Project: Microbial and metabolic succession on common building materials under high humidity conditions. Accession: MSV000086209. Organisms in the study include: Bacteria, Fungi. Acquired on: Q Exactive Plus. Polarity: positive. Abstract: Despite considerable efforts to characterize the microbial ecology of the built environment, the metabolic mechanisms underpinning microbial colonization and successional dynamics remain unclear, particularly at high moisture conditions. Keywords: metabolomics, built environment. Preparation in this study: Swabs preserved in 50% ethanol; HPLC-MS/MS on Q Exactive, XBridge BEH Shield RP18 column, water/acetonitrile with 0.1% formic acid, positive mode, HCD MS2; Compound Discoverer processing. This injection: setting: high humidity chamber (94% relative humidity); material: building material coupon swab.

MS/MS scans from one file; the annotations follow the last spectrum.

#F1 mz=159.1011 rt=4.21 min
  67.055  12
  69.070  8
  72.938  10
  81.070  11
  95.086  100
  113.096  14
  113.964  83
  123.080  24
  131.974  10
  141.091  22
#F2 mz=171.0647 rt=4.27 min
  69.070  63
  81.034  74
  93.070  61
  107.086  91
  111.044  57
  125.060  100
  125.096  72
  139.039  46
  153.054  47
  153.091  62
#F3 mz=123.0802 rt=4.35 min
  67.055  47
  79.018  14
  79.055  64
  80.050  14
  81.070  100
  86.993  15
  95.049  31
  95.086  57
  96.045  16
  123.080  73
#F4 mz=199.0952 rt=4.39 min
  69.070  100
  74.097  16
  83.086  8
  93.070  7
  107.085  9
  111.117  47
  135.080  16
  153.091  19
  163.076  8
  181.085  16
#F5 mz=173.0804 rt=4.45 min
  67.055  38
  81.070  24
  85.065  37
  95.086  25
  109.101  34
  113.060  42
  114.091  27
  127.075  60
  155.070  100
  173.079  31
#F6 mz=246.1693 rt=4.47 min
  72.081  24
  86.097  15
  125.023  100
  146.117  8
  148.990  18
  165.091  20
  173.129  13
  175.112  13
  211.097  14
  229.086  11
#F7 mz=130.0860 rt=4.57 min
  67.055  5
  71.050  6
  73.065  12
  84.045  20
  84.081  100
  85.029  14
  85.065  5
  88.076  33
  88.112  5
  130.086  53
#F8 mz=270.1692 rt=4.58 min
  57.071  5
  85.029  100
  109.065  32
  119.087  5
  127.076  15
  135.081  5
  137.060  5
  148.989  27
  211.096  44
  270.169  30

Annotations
F1 (159.1011): Ion C8H15O3+, likely [M+H]+ of C8H14O3; structure open.
Annotated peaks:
- 67.055 C5H7+ (loss of C3H8O3)
- 69.070 C5H9+ (loss of C3H6O3)
- 81.070 C6H9+ (loss of C2H6O3)
- 95.086 C7H11+ (loss of CH2O2 + H2O)
- 113.096 C7H13O+ (loss of CH2O2)
- 123.080 C8H11O+ (loss of 2 H2O)
- 141.091 C8H13O2+ (loss of H2O)
F2 (171.0647): Ion formula C8H11O4+; adduct and structure open.
Annotated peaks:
- 69.070 C5H9+
- 81.034 C5H5O+ (loss of C3H6O3)
- 93.070 C7H9+ (loss of CH2O4)
- 111.044 C6H7O2+ (loss of C2H4O2)
- 125.060 C7H9O2+ (loss of CH2O2)
- 139.039 C7H7O3+ (loss of CH4O)
- 153.054 C8H9O3+ (loss of H2O)
F3 (123.0802): Ion formula C8H11O+; adduct and structure open. Estimated probability 1.00.
Annotated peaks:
- 67.055 C5H7+ (loss of C3H4O)
- 79.018 C5H3O+ (loss of C3H8)
- 79.055 C6H7+ (loss of C2H4O)
- 81.070 C6H9+ (loss of C2H2O)
- 95.049 C6H7O+ (loss of C2H4)
- 95.086 C7H11+ (loss of CO)
- 123.080 precursor
F4 (199.0952): Ion formula C10H15O4+; adduct and structure open. Estimated probability 1.00.
Annotated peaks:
- 69.070 C5H9+
- 83.086 C6H11+
- 93.070 C7H9+
- 107.085 C8H11+ (loss of C2H4O4)
- 111.117 C8H15+ (loss of C2O4)
- 135.080 C9H11O+ (loss of CH2O2 + H2O)
- 153.091 C9H13O2+ (loss of CH2O2)
- 163.076 C10H11O2+ (loss of 2 H2O)
- 181.085 C10H13O3+ (loss of H2O)
F5 (173.0804): Ion formula C8H13O4+; adduct and structure open.
Annotated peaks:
- 67.055 C5H7+
- 81.070 C6H9+ (loss of C2H4O4)
- 85.065 C5H9O+ (loss of C3H4O3)
- 95.086 C7H11+ (loss of CH2O4)
- 113.060 C6H9O2+ (loss of C2H4O2)
- 127.075 C7H11O2+ (loss of CH2O2)
- 155.070 C8H11O3+ (loss of H2O)
- 173.079 precursor
F6 (246.1693): Ion formula C12H24NO4+; adduct and structure open. Estimated probability 0.94.
Annotated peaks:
- 72.081 C4H10N+
- 86.097 C5H12N+
- 125.023 C6H5O3+
- 146.117 C7H16NO2+
- 165.091 C10H13O2+ (loss of C2H11NO2)
- 175.112 C12H15O+ (loss of H9NO3)
F7 (130.0860): Ion C6H12NO2+, likely [M+H]+ of C6H11NO2; structure open.
Ranked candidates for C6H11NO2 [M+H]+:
- 6% 2-iminohexanoic acid, CCCCC(=N)C(=O)O
- 6% vigabatrin, C=CC(N)CCC(=O)O
- 5% 2-imino-3-methylpentanoic acid, CCC(C)C(=N)C(=O)O
- 83% other
Annotated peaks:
- 67.055 C5H7+ (loss of CH5NO2)
- 71.050 C4H7O+ (loss of C2H5NO)
- 73.065 C4H9O+ (loss of C2H3NO)
- 84.045 C4H6NO+ (loss of C2H6O)
- 84.081 C5H10N+ (loss of CH2O2)
- 85.029 C4H5O2+ (loss of C2H7N)
- 85.065 C5H9O+ (loss of CH3NO)
- 88.076 C4H10NO+ (loss of C2H2O)
- 130.086 precursor
F8 (270.1692): acylcarnitine; CAR 7:2; C14H23NO4; [M+H]+.
Annotated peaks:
- 57.071 C4H9+
- 85.029 C4H5O2+
- 109.065 C7H9O+
- 119.087 C9H11+
- 127.076 C7H11O2+
- 135.081 C9H11O+
- 137.060 C8H9O2+
- 211.096 C11H15O4+ (loss of C3H9N)
- 270.169 precursor
